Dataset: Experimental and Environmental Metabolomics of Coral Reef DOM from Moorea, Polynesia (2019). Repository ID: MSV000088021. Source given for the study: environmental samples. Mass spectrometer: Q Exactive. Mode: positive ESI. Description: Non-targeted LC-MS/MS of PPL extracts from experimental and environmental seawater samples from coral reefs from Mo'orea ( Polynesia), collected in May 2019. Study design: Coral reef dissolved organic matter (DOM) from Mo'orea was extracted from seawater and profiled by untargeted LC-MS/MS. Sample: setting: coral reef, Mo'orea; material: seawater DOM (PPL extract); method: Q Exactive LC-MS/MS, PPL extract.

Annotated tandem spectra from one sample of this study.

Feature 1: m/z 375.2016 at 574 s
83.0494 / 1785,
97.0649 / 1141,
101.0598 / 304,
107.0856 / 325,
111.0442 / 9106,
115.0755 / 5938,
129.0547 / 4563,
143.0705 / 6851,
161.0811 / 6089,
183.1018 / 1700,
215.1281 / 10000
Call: The ion is C18H31O8+.
Peak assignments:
- m/z 83.0494 C5H7O+
- m/z 97.0649 C6H9O+
- m/z 111.0442 C6H7O2+
- m/z 115.0755 C6H11O2+
- m/z 129.0547 C6H9O3+
- m/z 143.0705 C7H11O3+
- m/z 161.0811 C7H13O4+
- m/z 183.1018 C10H15O3+
- m/z 215.1281 C11H19O4+

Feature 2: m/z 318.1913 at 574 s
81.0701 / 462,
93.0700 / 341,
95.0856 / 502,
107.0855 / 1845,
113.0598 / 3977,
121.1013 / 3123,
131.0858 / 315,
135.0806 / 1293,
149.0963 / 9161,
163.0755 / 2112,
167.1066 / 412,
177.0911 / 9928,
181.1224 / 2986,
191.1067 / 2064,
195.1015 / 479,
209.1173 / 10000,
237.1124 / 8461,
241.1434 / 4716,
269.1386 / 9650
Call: C15H28NO6+; most likely C15H24O6 as [M+NH4]+. No structure assigned.
Peak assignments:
- m/z 81.0701 C6H9+
- m/z 95.0856 C7H11+
- m/z 107.0855 C8H11+
- m/z 113.0598 C6H9O2+
- m/z 121.1013 C9H13+
- m/z 135.0806 C9H11O+
- m/z 149.0963 C10H13O+
- m/z 163.0755 C10H11O2+
- m/z 167.1066 C10H15O2+
- m/z 181.1224 C11H17O2+
- m/z 191.1067 C12H15O2+
- m/z 209.1173 C12H17O3+
- m/z 237.1124 C13H17O4+
- m/z 241.1434 C13H21O4+
- m/z 269.1386 C14H21O5+

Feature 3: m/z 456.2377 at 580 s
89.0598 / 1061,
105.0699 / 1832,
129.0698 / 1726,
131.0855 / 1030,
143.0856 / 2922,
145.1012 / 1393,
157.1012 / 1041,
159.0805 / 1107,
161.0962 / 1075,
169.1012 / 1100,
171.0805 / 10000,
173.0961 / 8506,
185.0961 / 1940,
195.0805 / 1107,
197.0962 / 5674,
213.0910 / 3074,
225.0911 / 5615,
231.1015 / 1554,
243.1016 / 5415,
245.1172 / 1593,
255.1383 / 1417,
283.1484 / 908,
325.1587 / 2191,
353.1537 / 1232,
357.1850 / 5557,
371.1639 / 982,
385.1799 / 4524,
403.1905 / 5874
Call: C26H34NO6+; most likely C26H30O6 as [M+NH4]+. No structure assigned.
Peak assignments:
- m/z 105.0699 C8H9+
- m/z 129.0698 C10H9+
- m/z 131.0855 C10H11+
- m/z 143.0856 C11H11+
- m/z 145.1012 C11H13+
- m/z 157.1012 C12H13+
- m/z 159.0805 C11H11O+
- m/z 161.0962 C11H13O+
- m/z 169.1012 C13H13+
- m/z 171.0805 C12H11O+
- m/z 173.0961 C12H13O+
- m/z 185.0961 C13H13O+
- m/z 195.0805 C14H11O+
- m/z 197.0962 C14H13O+
- m/z 213.0910 C14H13O2+
- m/z 225.0911 C15H13O2+
- m/z 231.1015 C14H15O3+
- m/z 243.1016 C15H15O3+
- m/z 245.1172 C15H17O3+
- m/z 255.1383 C17H19O2+
- m/z 325.1587 C24H21O+
- m/z 353.1537 C25H21O2+
- m/z 357.1850 C25H25O2+
- m/z 371.1639 C25H23O3+
- m/z 385.1799 C26H25O3+
- m/z 403.1905 C26H27O4+

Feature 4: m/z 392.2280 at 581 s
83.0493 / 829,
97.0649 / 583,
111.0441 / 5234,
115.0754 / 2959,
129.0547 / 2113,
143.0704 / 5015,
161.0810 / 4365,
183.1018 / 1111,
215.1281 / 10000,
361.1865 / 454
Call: C18H34NO8+; most likely C18H30O8 as [M+NH4]+. No structure assigned.
Structure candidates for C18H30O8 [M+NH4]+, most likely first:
- COC(=O)CCCCC(=O)OCCCCOC(=O)CCCCC(=O)OC 0.27
- none of these 0.73
Peak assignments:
- m/z 83.0493 C5H7O+
- m/z 97.0649 C6H9O+
- m/z 111.0441 C6H7O2+
- m/z 115.0754 C6H11O2+
- m/z 129.0547 C6H9O3+
- m/z 143.0704 C7H11O3+
- m/z 161.0810 C7H13O4+
- m/z 183.1018 C10H15O3+
- m/z 215.1281 C11H19O4+
- m/z 361.1865 C17H29O8+

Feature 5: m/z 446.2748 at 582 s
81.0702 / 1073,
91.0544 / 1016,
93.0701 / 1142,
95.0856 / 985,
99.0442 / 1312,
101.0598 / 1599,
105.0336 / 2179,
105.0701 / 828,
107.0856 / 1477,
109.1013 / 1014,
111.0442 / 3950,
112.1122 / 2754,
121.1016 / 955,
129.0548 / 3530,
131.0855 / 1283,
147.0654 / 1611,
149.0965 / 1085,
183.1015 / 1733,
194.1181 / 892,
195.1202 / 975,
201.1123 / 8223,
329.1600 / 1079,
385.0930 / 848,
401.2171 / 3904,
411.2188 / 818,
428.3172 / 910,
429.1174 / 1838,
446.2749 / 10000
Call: The ion is C22H40NO8+.
Peak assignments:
- m/z 81.0702 C6H9+
- m/z 91.0544 C7H7+
- m/z 93.0701 C7H9+
- m/z 95.0856 C7H11+
- m/z 99.0442 C5H7O2+
- m/z 101.0598 C5H9O2+
- m/z 105.0336 C7H5O+
- m/z 105.0701 C8H9+
- m/z 107.0856 C8H11+
- m/z 109.1013 C8H13+
- m/z 111.0442 C6H7O2+
- m/z 121.1016 C9H13+
- m/z 129.0548 C6H9O3+
- m/z 131.0855 C10H11+
- m/z 147.0654 C6H11O4+
- m/z 149.0965 C10H13O+
- m/z 183.1015 C10H15O3+
- m/z 194.1181 C11H16NO2+
- m/z 201.1123 C10H17O4+
- m/z 329.1600 C16H25O7+
- m/z 401.2171 C20H33O8+
- m/z 446.2749 C22H40NO8+ (precursor)

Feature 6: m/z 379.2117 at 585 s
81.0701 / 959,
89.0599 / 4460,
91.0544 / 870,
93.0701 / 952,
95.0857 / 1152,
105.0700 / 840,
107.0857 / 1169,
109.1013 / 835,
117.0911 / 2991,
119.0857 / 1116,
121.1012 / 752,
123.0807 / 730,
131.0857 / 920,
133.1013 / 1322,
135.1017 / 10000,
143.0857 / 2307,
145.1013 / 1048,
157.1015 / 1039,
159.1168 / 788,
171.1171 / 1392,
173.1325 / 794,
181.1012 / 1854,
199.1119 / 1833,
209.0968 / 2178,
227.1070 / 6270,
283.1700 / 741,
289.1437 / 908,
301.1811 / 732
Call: C21H31O6+; most likely C21H30O6 as [M+H]+. No structure assigned.
Peak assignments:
- m/z 81.0701 C6H9+
- m/z 91.0544 C7H7+
- m/z 93.0701 C7H9+
- m/z 95.0857 C7H11+
- m/z 105.0700 C8H9+
- m/z 107.0857 C8H11+
- m/z 109.1013 C8H13+
- m/z 117.0911 C6H13O2+
- m/z 119.0857 C9H11+
- m/z 121.1012 C9H13+
- m/z 123.0807 C8H11O+
- m/z 131.0857 C10H11+
- m/z 133.1013 C10H13+
- m/z 135.1017 C6H15O3+
- m/z 143.0857 C11H11+
- m/z 145.1013 C11H13+
- m/z 157.1015 C12H13+
- m/z 159.1168 C12H15+
- m/z 171.1171 C13H15+
- m/z 173.1325 C13H17+
- m/z 181.1012 C14H13+
- m/z 199.1119 C14H15O+
- m/z 283.1700 C19H23O2+
- m/z 289.1437 C17H21O4+
- m/z 301.1811 C19H25O3+

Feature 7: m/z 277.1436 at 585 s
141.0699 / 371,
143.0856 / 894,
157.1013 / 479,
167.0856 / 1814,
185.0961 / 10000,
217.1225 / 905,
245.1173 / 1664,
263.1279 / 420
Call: C16H21O4+; most likely C16H20O4 as [M+H]+. No structure assigned.
Peak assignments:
- m/z 143.0856 C11H11+
- m/z 157.1013 C12H13+
- m/z 167.0856 C13H11+
- m/z 185.0961 C13H13O+
- m/z 217.1225 C14H17O2+
- m/z 245.1173 C15H17O3+
- m/z 263.1279 C15H19O4+

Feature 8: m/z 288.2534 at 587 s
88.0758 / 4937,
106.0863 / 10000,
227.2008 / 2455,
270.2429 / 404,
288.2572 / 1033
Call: [M+H]+ of C16H33NO3: Lauryl diethanolamide, CCCCCCCCCCCC(=O)N(CCO)CCO, or an isomer much like it. Class: Fatty Acyls.
Structure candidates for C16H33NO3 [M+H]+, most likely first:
- Lauryl diethanolamide, CCCCCCCCCCCC(=O)N(CCO)CCO 0.10
- none of these 0.90
Peak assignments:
- m/z 88.0758 C4H10NO+
- m/z 106.0863 C4H12NO2+
- m/z 227.2008 C14H27O2+
- m/z 270.2429 C16H32NO2+

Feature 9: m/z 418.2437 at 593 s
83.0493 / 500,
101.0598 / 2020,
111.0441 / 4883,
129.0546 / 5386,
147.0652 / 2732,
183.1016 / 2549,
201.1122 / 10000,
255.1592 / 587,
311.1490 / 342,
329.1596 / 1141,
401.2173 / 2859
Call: C20H32O8, [M+NH4]+: (AA-BD)2 cylic or an isomer (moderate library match). O=C1CCCCC(=O)OCCCCOC(=O)CCCCC(=O)OCCCCO1.
Peak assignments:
- m/z 83.0493 C5H7O+
- m/z 101.0598 C5H9O2+
- m/z 111.0441 C6H7O2+
- m/z 129.0546 C6H9O3+
- m/z 147.0652 C6H11O4+
- m/z 183.1016 C10H15O3+
- m/z 201.1122 C10H17O4+
- m/z 255.1592 C14H23O4+
- m/z 401.2173 C20H33O8+

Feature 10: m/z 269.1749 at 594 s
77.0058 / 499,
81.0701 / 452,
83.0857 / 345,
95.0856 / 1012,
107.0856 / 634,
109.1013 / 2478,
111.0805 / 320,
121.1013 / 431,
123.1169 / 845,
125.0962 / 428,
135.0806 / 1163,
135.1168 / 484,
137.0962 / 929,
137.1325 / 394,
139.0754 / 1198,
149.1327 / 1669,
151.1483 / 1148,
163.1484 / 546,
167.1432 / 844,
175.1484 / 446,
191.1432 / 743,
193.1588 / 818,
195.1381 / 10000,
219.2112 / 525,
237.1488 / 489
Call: C15H25O4+; most likely C15H24O4 as [M+H]+. No structure assigned.
Peak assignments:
- m/z 81.0701 C6H9+
- m/z 95.0856 C7H11+
- m/z 107.0856 C8H11+
- m/z 109.1013 C8H13+
- m/z 121.1013 C9H13+
- m/z 123.1169 C9H15+
- m/z 125.0962 C8H13O+
- m/z 135.0806 C9H11O+
- m/z 135.1168 C10H15+
- m/z 137.0962 C9H13O+
- m/z 139.0754 C8H11O2+
- m/z 149.1327 C11H17+
- m/z 151.1483 C11H19+
- m/z 163.1484 C12H19+
- m/z 167.1432 C11H19O+
- m/z 175.1484 C13H19+
- m/z 191.1432 C13H19O+
- m/z 193.1588 C13H21O+
- m/z 195.1381 C12H19O2+
- m/z 237.1488 C14H21O3+

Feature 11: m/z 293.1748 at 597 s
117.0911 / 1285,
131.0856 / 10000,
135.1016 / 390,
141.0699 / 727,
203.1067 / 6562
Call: C17H25O4+; most likely C17H24O4 as [M+H]+. No structure assigned.
Peak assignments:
- m/z 117.0911 C6H13O2+
- m/z 131.0856 C10H11+
- m/z 141.0699 C11H9+
- m/z 203.1067 C13H15O2+

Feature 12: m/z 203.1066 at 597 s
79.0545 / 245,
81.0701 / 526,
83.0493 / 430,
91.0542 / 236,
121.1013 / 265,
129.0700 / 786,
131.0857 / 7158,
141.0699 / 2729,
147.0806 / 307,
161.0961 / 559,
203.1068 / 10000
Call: The ion is C13H15O2+.
Peak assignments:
- m/z 81.0701 C6H9+
- m/z 83.0493 C5H7O+
- m/z 129.0700 C10H9+
- m/z 131.0857 C10H11+
- m/z 141.0699 C11H9+
- m/z 147.0806 C10H11O+
- m/z 161.0961 C11H13O+
- m/z 203.1068 C13H15O2+ (precursor)
